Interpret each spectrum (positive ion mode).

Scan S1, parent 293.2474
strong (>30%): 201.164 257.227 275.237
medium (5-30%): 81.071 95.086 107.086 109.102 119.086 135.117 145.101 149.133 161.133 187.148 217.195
C19H33O2+; most likely C19H32O2 as [M+H]+. No structure assigned. RT = 652 s.
Assigned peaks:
275.237 = C19H31O+ (H2O lost)
257.227 = C19H29+ (2 H2O lost)
217.195 = C16H25+ (C3H8O2 lost)
161.133 = C12H17+ (C7H16O2 lost)
149.133 = C11H17+ (C8H16O2 lost)
145.101 = C11H13+ (C8H20O2 lost)
135.117 = C10H15+ (C9H18O2 lost)
119.086 = C9H11+ (C10H22O2 lost)
109.102 = C8H13+ (C11H20O2 lost)
107.086 = C8H11+ (C11H22O2 lost)
95.086 = C7H11+ (C12H22O2 lost)
81.071 = C6H9+

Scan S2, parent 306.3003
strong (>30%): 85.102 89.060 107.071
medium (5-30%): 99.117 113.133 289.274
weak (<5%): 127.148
C17H40NO3+; most likely C17H36O3 as [M+NH4]+. No structure assigned. Class: Organooxygen compounds. RT = 653 s.
Structure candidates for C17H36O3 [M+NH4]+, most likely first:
16% 2-(2-tridecoxyethoxy)ethanol, CCCCCCCCCCCCCOCCOCCO
8% 2-[2-(11-methyldodecoxy)ethoxy]ethanol, CC(C)CCCCCCCCCCOCCOCCO
3% CCC(C)CCCCCCCCCOCCOCCO (in silico)
73% other
Assigned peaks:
289.274 = C17H37O3+ (NH3 lost)
113.133 = C8H17+ (C9H23NO3 lost)
107.071 = C4H11O3+ (C13H29N lost)
99.117 = C7H15+
85.102 = C6H13+

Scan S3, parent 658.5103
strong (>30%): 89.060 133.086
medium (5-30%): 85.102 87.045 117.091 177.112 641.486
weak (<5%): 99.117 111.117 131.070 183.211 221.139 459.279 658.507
Level 3: related to the [M+NH4]+ ion of Polidocanol, CCCCCCCCCCCCOCCOCCOCCOCCOCCOCCOCCOCCOCCO, with +C3H6O (+58.0419 Da). Likely C33H68O11, observed as [M+NH4]+. Treat the relationship as a lead only. RT = 654 s.
Assigned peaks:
658.507 = C33H72NO11+ precursor
641.486 = C33H69O11+ (NH3 lost)
221.139 = C10H21O5+
177.112 = C8H17O4+
133.086 = C6H13O3+
131.070 = C6H11O3+
117.091 = C6H13O2+
111.117 = C8H15+
99.117 = C7H15+
89.060 = C4H9O2+
87.045 = C4H7O2+
85.102 = C6H13+

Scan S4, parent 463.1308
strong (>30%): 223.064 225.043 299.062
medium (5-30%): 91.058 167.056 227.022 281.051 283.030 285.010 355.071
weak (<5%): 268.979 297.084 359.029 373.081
Ion formula C23H22F3N2O3S+; adduct and structure open. RT = 654 s.
Assigned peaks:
373.081 = C19H12F3N2O3+ (C4H10S lost)
355.071 = C19H10F3N2O2+ (C4H12OS lost)
299.062 = C16H13NO3S+•
91.058 = C4H11S+

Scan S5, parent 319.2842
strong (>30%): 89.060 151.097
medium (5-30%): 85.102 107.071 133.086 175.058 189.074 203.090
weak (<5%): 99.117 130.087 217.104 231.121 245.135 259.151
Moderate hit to Triethylene Glycol Monododecyl Ether, CCCCCCCCCCCCOCCOCCOCCO; C18H38O4 as [M+H]+. The formula is firmer than the structure. The spectrum does not place double bonds or branches. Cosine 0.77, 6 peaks. RT = 655 s.
Assigned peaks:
151.097 = C6H15O4+ (C12H24 lost)
107.071 = C4H11O3+
99.117 = C7H15+
85.102 = C6H13+

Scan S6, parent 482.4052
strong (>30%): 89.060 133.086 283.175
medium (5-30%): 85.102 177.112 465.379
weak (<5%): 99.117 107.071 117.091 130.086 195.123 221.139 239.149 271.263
C25H56NO7+; most likely C25H52O7 as [M+NH4]+. No structure assigned. Class: Organooxygen compounds. RT = 656 s.
Structure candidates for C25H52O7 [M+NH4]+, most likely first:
30% CCCCCCCCCCCCCOCCOCCOCCOCCOCCOCCO
9% CC(C)CCCCCCCCCCOCCOCCOCCOCCOCCOCCO
61% other
Assigned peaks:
283.175 = C12H27O7+ (C13H29N lost)
195.123 = C8H19O5+
85.102 = C6H13+

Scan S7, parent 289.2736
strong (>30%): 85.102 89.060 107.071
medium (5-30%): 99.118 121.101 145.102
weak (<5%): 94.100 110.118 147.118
Ion formula C17H37O3+; adduct and structure open. RT = 657 s.
Assigned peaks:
121.101 = C9H13+ (C8H24O3 lost)
107.071 = C4H11O3+ (C13H26 lost)
99.118 = C7H15+ (C10H22O3 lost)
85.102 = C6H13+

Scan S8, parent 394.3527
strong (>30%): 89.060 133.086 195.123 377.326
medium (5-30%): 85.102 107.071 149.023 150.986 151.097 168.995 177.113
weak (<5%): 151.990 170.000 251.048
C21H48NO5+; most likely C21H44O5 as [M+NH4]+. No structure assigned. Class: Organooxygen compounds. RT = 658 s.
Structure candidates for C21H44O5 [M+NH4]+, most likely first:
13% 2-[2-[2-(2-tridecoxyethoxy)ethoxy]ethoxy]ethanol, CCCCCCCCCCCCCOCCOCCOCCOCCO
6% 2-[2-[2-(2-tridecan-7-yloxyethoxy)ethoxy]ethoxy]ethanol, CCCCCCC(CCCCCC)OCCOCCOCCOCCO
4% CCCCCCCCCCCC(C)OCCOCCOCCOCCO (in silico)
77% other
Assigned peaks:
377.326 = C21H45O5+ (NH3 lost)
195.123 = C8H19O5+ (C13H29N lost)
151.097 = C6H15O4+
107.071 = C4H11O3+
85.102 = C6H13+

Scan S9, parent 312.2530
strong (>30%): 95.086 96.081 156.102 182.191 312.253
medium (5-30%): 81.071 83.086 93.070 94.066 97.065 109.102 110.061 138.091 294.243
Ion formula probably C18H34NO3+. RT = 667 s.
Assigned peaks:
312.253 = C18H34NO3+ precursor
182.191 = C12H24N+ (C6H10O3 lost)
156.102 = C8H14NO2+ (C10H20O lost)
138.091 = C8H12NO+ (C10H22O2 lost)
110.061 = C6H8NO+
109.102 = C8H13+
97.065 = C6H9O+
96.081 = C6H10N+
95.086 = C7H11+
94.066 = C6H8N+
93.070 = C7H9+
83.086 = C6H11+
81.071 = C6H9+

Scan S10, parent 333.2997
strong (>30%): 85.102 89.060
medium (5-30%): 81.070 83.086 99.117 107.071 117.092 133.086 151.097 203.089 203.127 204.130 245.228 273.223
C19H41O4+; most likely C19H40O4 as [M+H]+. No structure assigned. RT = 667 s.
Structure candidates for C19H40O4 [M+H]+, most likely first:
26% 1-[1-(1-decoxypropan-2-yloxy)propan-2-yloxy]propan-2-ol, CCCCCCCCCCOCC(C)OCC(C)OCC(C)O
11% 2-[2-(2-tridecoxyethoxy)ethoxy]ethanol, CCCCCCCCCCCCCOCCOCCOCCO
3% CC(CO)OCC(C)OCC(C)OC(C)(C)C(C)CC(C)(C)C
60% other
Assigned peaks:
245.228 = C18H29+ (CH12O4 lost)
151.097 = C6H15O4+ (C13H26 lost)
117.092 = C6H13O2+
107.071 = C4H11O3+
99.117 = C7H15+
85.102 = C6H13+
83.086 = C6H11+
81.070 = C6H9+

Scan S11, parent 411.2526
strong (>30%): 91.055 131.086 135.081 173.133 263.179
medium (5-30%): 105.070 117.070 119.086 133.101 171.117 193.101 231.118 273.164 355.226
C26H35O4+; most likely C26H34O4 as [M+H]+. No structure assigned. RT = 669 s.
Assigned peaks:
263.179 = C20H23+ (C6H12O4 lost)
193.101 = C15H13+
173.133 = C13H17+
171.117 = C13H15+
135.081 = C9H11O+
133.101 = C10H13+
131.086 = C10H11+
119.086 = C9H11+
117.070 = C9H9+
105.070 = C8H9+
91.055 = C7H7+

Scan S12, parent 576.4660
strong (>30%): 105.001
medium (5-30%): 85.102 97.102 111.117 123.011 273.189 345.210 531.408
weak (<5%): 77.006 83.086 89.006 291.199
C32H66NO5S+; most likely C32H62O5S as [M+NH4]+. No structure assigned. Class: Carboxylic acids and derivatives. RT = 674 s.
Assigned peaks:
273.189 = C15H29O2S+
123.011 = C3H7O3S+
111.117 = C8H15+
105.001 = C3H5O2S+
97.102 = C7H13+
85.102 = C6H13+
77.006 = C2H5OS+

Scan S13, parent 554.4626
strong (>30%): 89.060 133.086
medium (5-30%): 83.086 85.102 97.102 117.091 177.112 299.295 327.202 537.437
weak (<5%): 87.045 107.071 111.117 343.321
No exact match. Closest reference: Polidocanol, CCCCCCCCCCCCOCCOCCOCCOCCOCCOCCOCCOCCOCCO ([M+NH4]+ 600.4681), shifted by -46.0055 (-CH2O2). Formula C29H60O8, [M+NH4]+. The link is tentative. RT = 693 s.
Assigned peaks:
537.437 = C29H61O8+ (NH3 lost)
327.202 = C14H31O8+
117.091 = C6H13O2+
111.117 = C8H15+
107.071 = C4H11O3+
97.102 = C7H13+
87.045 = C4H7O2+
85.102 = C6H13+
83.086 = C6H11+

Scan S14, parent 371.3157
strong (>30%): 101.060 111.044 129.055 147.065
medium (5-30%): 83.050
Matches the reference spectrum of Di(2-ethylhexyl) adipate. Formula C22H42O4, ion [M+H]+, structure CCCCC(CC)COC(=O)CCCCC(=O)OCC(CC)CCCC. Belongs to Lipids and lipid-like molecules / Fatty Acyls. RT = 714 s.
Assigned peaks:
147.065 = C6H11O4+
129.055 = C6H9O3+
111.044 = C6H7O2+
101.060 = C5H9O2+

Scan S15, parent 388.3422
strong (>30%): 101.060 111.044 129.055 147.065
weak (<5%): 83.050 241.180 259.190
Ion formula C22H46NO4+; adduct and structure open. Class: Fatty Acyls. RT = 714 s.
Assigned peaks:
147.065 = C6H11O4+
129.055 = C6H9O3+
111.044 = C6H7O2+
101.060 = C5H9O2+
83.050 = C5H7O+

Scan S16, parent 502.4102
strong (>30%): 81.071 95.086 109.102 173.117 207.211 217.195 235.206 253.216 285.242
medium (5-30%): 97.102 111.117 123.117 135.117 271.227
C28H56NO6+; most likely C28H52O6 as [M+NH4]+. No structure assigned. RT = 729 s.
Assigned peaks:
253.216 = C16H29O2+
235.206 = C16H27O+
217.195 = C16H25+
207.211 = C15H27+
173.117 = C9H17O3+
135.117 = C10H15+
123.117 = C9H15+
111.117 = C8H15+
109.102 = C8H13+
97.102 = C7H13+
95.086 = C7H11+
81.071 = C6H9+

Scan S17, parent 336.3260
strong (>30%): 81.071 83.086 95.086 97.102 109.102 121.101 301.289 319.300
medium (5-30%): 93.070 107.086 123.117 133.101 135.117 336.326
C22H42NO+; most likely C22H41NO as [M+H]+. No structure assigned. RT = 736 s.
Assigned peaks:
336.326 = C22H42NO+ precursor
319.300 = C22H39O+ (NH3 lost)
135.117 = C10H15+
133.101 = C10H13+
123.117 = C9H15+
121.101 = C9H13+
109.102 = C8H13+
107.086 = C8H11+
97.102 = C7H13+
95.086 = C7H11+
93.070 = C7H9+
83.086 = C6H11+
81.071 = C6H9+

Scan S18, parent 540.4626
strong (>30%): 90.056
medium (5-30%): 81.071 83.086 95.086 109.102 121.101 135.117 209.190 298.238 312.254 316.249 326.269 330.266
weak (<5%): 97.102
C32H62NO5+; most likely C32H61NO5 as [M+H]+. No structure assigned. Class: Carboxylic acids and derivatives. RT = 736 s.
Assigned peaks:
326.269 = C19H36NO3+
316.249 = C17H34NO4+
312.254 = C18H34NO3+
209.190 = C14H25O+
135.117 = C10H15+
121.101 = C9H13+
109.102 = C8H13+
97.102 = C7H13+
95.086 = C7H11+
90.056 = C3H8NO2+
83.086 = C6H11+
81.071 = C6H9+

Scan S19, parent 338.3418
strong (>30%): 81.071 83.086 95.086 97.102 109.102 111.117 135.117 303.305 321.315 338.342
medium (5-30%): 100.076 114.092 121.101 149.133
Ion formula C22H44NO+; adduct and structure open. Class: Fatty Acyls. May be an in-source fragment. RT = 747 s.
Assigned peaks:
338.342 = C22H44NO+ precursor
149.133 = C11H17+ (C11H27NO lost)
135.117 = C10H15+
121.101 = C9H13+
114.092 = C6H12NO+
111.117 = C8H15+
109.102 = C8H13+
100.076 = C5H10NO+
97.102 = C7H13+
95.086 = C7H11+
83.086 = C6H11+
81.071 = C6H9+

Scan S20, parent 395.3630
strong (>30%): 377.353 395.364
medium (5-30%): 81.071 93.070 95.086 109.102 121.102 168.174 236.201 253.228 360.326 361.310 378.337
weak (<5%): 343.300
Ion formula C24H47N2O2+; adduct and structure open. RT = 748 s.
Assigned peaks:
395.364 = C24H47N2O2+ precursor
377.353 = C24H45N2O+ (H2O lost)
360.326 = C24H42NO+ (H2O + NH3 lost)
253.228 = C15H29N2O+ (C9H18O lost)
236.201 = C15H26NO+ (C9H21NO lost)
168.174 = C11H22N+
121.102 = C9H13+
109.102 = C8H13+
95.086 = C7H11+
93.070 = C7H9+
81.071 = C6H9+

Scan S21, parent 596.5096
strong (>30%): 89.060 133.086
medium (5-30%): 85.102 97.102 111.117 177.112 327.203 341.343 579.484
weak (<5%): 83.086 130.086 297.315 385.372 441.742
C32H70NO8+; most likely C32H66O8 as [M+NH4]+. No structure assigned. Class: Organooxygen compounds. RT = 755 s.
Structure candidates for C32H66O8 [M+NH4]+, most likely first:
51% CCCCCCCCCCCCCCCCCCOCCOCCOCCOCCOCCOCCOCCO
49% other
Assigned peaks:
579.484 = C32H67O8+ (NH3 lost)
327.203 = C14H31O8+
111.117 = C8H15+
97.102 = C7H13+
85.102 = C6H13+
83.086 = C6H11+

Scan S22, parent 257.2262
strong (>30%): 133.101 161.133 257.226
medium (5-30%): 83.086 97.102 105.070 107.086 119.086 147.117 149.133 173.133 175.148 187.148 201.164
Ion formula C19H29+; adduct and structure open. RT = 757 s.
Assigned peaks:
257.226 = C19H29+ precursor
201.164 = C15H21+ (C4H8 lost)
187.148 = C14H19+ (C5H10 lost)
175.148 = C13H19+ (C6H10 lost)
173.133 = C13H17+ (C6H12 lost)
161.133 = C12H17+ (C7H12 lost)
149.133 = C11H17+ (C8H12 lost)
147.117 = C11H15+ (C8H14 lost)
133.101 = C10H13+ (C9H16 lost)
119.086 = C9H11+ (C10H18 lost)
107.086 = C8H11+ (C11H18 lost)
105.070 = C8H9+ (C11H20 lost)
97.102 = C7H13+ (C12H16 lost)
83.086 = C6H11+ (C13H18 lost)

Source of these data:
Source given for the study: environmental samples
Mass spectrometer: Q Exactive
Setting: surface seawater, pier
Method: acidic mobile phase
Material: seawater dissolved organic matter
Project: 2D-DOM I
